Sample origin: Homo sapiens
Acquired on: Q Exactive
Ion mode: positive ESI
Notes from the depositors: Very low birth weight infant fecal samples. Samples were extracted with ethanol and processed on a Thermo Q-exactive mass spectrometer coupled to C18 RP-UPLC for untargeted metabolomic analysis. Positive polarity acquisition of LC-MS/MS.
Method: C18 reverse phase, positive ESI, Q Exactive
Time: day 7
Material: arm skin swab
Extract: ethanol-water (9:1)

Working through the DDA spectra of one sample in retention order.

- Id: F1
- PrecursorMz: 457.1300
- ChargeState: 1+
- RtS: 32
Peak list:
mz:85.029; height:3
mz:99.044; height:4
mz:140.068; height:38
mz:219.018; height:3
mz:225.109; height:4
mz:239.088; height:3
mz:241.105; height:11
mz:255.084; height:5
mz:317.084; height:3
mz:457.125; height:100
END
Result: Unknown.

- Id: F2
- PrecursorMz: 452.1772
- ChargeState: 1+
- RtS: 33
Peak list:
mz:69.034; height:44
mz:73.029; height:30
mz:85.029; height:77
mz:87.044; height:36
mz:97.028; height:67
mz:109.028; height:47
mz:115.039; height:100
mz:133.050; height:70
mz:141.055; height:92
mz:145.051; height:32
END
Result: Fragments: 141.055 C7H9O3+, 133.050 C5H9O4+, 115.039 C5H7O3+, 109.028 C6H5O2+, 97.028 C5H5O2+, 85.029 C4H5O2+. Likely formula C18H26O12 ([M+NH4]+, ion C18H30NO12+). Likely class: Organooxygen compounds. Estimated probability 0.88.

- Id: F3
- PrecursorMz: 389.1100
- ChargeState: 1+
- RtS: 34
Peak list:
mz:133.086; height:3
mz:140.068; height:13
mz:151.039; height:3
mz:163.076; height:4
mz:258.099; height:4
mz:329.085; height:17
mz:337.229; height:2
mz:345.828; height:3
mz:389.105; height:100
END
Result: No annotation.

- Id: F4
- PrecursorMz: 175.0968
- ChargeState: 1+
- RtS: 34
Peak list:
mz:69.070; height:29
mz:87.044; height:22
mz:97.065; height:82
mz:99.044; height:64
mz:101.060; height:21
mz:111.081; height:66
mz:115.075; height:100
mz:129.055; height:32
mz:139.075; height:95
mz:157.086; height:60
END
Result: Main product ions: 139.075 C8H11O2+, 115.075 C6H11O2+, 111.081 C7H11O+, 97.065 C6H9O+. Composition C8H15O4+; not identified further. Estimated probability 1.00.

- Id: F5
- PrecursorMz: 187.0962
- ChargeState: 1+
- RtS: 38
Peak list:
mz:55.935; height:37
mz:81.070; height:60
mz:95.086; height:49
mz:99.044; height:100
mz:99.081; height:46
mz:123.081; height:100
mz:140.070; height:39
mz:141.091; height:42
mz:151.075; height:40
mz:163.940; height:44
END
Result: Fragments: 99.044 C5H7O2+, 95.086 C7H11+, 81.070 C6H9+. Likely formula C9H14O4 ([M+H]+, ion C9H15O4+). Estimated probability 0.95.

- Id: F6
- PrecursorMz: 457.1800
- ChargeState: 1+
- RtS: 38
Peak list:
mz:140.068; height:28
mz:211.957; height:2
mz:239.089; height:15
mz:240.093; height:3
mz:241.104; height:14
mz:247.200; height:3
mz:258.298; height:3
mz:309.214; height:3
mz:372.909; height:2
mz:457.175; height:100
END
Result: Unassigned.

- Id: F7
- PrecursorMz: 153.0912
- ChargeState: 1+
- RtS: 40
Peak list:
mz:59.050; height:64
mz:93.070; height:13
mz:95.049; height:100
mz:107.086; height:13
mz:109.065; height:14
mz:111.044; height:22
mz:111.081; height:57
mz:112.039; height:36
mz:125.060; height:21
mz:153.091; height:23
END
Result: Composition C9H13O2+; not identified further. Estimated probability 1.00.

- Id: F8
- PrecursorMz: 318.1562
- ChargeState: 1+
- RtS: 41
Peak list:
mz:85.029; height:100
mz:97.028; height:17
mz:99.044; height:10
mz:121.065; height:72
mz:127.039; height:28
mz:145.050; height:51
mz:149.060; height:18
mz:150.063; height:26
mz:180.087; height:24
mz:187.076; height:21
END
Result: Composition C14H24NO7+; not identified further. Likely class: Organooxygen compounds. Estimated probability 1.00.
